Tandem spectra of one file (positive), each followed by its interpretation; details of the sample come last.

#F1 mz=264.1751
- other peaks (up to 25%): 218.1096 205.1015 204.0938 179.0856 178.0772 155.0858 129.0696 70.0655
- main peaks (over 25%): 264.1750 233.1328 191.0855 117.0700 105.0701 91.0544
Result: C19H21N, seen as [M+H]+. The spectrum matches Nortriptyline, CNCCC=C1c2ccccc2CCc2ccccc21 (MSI level 2). RT 3.6 min.
Annotated peaks: 70.0655 C4H8N+ | 91.0544 C7H7+ benzyl/tropylium | 105.0701 C8H9+ | 117.0700 C9H9+ | 129.0696 C10H9+ | 155.0858 C12H11+ | 179.0856 C14H11+ | 191.0855 C15H11+ | 205.1015 C16H13+ (*C=C1c2ccccc2CCc2ccccc21) | 218.1096 C17H14+• | 233.1328 C18H17+ | 264.1750 C19H22N+ precursor

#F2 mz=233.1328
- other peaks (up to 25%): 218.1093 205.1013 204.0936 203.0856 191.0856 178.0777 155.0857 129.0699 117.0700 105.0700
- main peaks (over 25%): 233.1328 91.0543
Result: The ion is C18H17+. (p = 1.00) Possibly an in-source product of F1. RT 3.6 min.
Annotated peaks: 91.0543 C7H7+ | 105.0700 C8H9+ | 117.0700 C9H9+ | 129.0699 C10H9+ | 155.0857 C12H11+ | 191.0856 C15H11+ | 203.0856 C16H11+ | 205.1013 C16H13+ | 218.1093 C17H14+• | 233.1328 C18H17+ precursor

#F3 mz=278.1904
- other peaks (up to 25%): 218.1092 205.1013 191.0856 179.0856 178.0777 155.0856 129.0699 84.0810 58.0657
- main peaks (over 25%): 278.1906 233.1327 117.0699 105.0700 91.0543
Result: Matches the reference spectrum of Amitriptyline. Formula C20H23N, ion [M+H]+, structure CN(C)CCC=C1c2ccccc2CCc2ccccc21. RT 3.6 min.
Annotated peaks: 58.0657 C3H8N+ dimethyliminium | 84.0810 C5H10N+ | 91.0543 C7H7+ benzyl/tropylium | 105.0700 C8H9+ | 117.0699 C9H9+ | 129.0699 C10H9+ | 155.0856 C12H11+ | 179.0856 C14H11+ | 191.0856 C15H11+ | 205.1013 C16H13+ (*C=C1c2ccccc2CCc2ccccc21) | 218.1092 C17H14+• | 233.1327 C18H17+ | 278.1906 C20H24N+ precursor

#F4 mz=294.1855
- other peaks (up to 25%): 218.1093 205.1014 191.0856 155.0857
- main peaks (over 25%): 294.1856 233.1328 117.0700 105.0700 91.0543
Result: The ion is C20H24NO+. (p = 1.00). RT 3.7 min.
Annotated peaks: 91.0543 C7H7+ | 105.0700 C8H9+ | 117.0700 C9H9+ | 155.0857 C12H11+ | 191.0856 C15H11+ | 205.1014 C16H13+ | 233.1328 C18H17+ | 294.1856 C20H24NO+ precursor

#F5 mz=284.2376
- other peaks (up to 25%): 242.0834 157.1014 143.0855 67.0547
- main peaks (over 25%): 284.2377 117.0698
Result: The ion is C20H30N+. (p = 0.99). RT 4.2 min.
Annotated peaks: 67.0547 C5H7+ | 117.0698 C9H9+ | 143.0855 C11H11+ | 157.1014 C12H13+ | 284.2377 C20H30N+ precursor

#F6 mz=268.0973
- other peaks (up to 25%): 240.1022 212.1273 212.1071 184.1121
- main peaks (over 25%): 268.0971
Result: The ion is C16H14NO3+. Likely class: Coumarins and derivatives. (p = 1.00). RT 4.4 min.
Annotated peaks: 184.1121 C13H14N+ | 212.1071 C14H14NO+ | 240.1022 C15H14NO2+ | 268.0971 C16H14NO3+ precursor
Candidates, with the chance of each: Coumarin 343, O=C(O)c1cc2cc3c4c(c2oc1=O)CCCN4CCC3 as [M+H-H2O]+, p=0.30 | Cc1cc(=O)oc2c1c(=O)n1c3c(cccc23)CCC1 as [M+H]+, p=0.04 | not listed, p=0.66

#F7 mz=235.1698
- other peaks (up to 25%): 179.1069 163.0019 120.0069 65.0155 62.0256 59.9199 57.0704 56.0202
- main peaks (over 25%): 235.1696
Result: Likely formula C15H22O2 ([M+H]+, ion C15H23O2+). (p = 0.95). RT 5.2 min.
Annotated peaks: 57.0704 C4H9+ | 179.1069 C11H15O2+ | 235.1696 C15H23O2+ precursor
Candidates for C15H22O2 [M+H]+, with the chance of each: 3,5-Ditert-butyl-4-hydroxybenzaldehyde, CC(C)(C)c1cc(C=O)cc(C(C)(C)C)c1O, p=0.33 | 3,5-Di-tert-butylsalicylaldehyde, CC(C)(C)c1cc(C=O)c(O)c(C(C)(C)C)c1, p=0.07 | butan-2-yl 4-tert-butylbenzoate, CCC(C)OC(=O)c1ccc(C(C)(C)C)cc1, p=0.04 | not listed, p=0.56

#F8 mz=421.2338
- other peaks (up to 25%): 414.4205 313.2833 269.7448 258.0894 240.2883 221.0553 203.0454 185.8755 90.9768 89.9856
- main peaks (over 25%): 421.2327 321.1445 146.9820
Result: [M+Na]+ of C18H39O7P: Tri(butoxyethyl)phosphate, CCCCOCCOP(=O)(OCCOCCCC)OCCOCCCC, or an isomer much like it. Likely class: Organic phosphoric acids and derivatives. (p = 0.92). RT 5.3 min.
Annotated peaks: 146.9820 C2H5NaO4P+ | 203.0454 C6H13NaO4P+ | 221.0553 C6H15NaO5P+ | 321.1445 C12H27NaO6P+ | 421.2327 C18H39NaO7P+ precursor
Candidates for C18H39O7P [M+Na]+, with the chance of each: Tri(butoxyethyl)phosphate, CCCCOCCOP(=O)(OCCOCCCC)OCCOCCCC, p=0.40 | not listed, p=0.60

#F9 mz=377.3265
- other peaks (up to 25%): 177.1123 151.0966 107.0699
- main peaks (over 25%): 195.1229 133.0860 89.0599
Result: Likely formula C21H44O5 ([M+H]+, ion C21H45O5+). (p = 0.97). RT 6.0 min.
Annotated peaks: 107.0699 C4H11O3+ | 151.0966 C6H15O4+ | 195.1229 C8H19O5+
Candidates for C21H44O5 [M+H]+, with the chance of each: 2-[2-[2-(2-tridecoxyethoxy)ethoxy]ethoxy]ethanol, CCCCCCCCCCCCCOCCOCCOCCOCCO, p=0.46 | 2-[2-[2-[2-(11-methyldodecoxy)ethoxy]ethoxy]ethoxy]ethanol, CC(C)CCCCCCCCCCOCCOCCOCCOCCO, p=0.03 | not listed, p=0.51

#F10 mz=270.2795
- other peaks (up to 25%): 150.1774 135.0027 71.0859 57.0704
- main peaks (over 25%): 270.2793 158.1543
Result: Likely formula C17H35NO ([M+H]+, ion C17H36NO+). (p = 0.96). RT 6.3 min.
Annotated peaks: 57.0704 C4H9+ | 71.0859 C5H11+ | 158.1543 C9H20NO+ | 270.2793 C17H36NO+ precursor
Candidates for C17H35NO [M+H]+, with the chance of each: N,N-bis(2-ethylhexyl)formamide, CCCCC(CC)CN(C=O)CC(CC)CCCC, p=0.28 | N,N-dioctylformamide, CCCCCCCCN(C=O)CCCCCCCC, p=0.06 | N-octylnonanamide, CCCCCCCCNC(=O)CCCCCCCC, p=0.04 | not listed, p=0.62

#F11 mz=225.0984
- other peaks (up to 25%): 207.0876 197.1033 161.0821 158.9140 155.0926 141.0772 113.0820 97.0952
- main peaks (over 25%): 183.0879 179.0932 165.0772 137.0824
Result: Likely formula C9H12N4O3 ([M+H]+, ion C9H13N4O3+). (p = 0.84). RT 10.1 min.
Annotated peaks: 113.0820 C4H9N4+ | 137.0824 C6H9N4+ | 141.0772 C5H9N4O+ | 155.0926 C6H11N4O+ | 161.0821 C8H9N4+ | 165.0772 C7H9N4O+ | 179.0932 C8H11N4O+ | 183.0879 C7H11N4O2+ | 197.1033 C8H13N4O2+ | 207.0876 C9H11N4O2+

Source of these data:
Acquired on: Q Exactive
Study design: Untargeted LC-MS/MS profiling of plasma from patients with osteoarthritis. The runs are individual patient samples together with pooled QC and blanks, with no comparison groups.
Run type: pooled QC
Data set: 05122022 Osteoarthritis plasma
Tags: plasma, arthritis
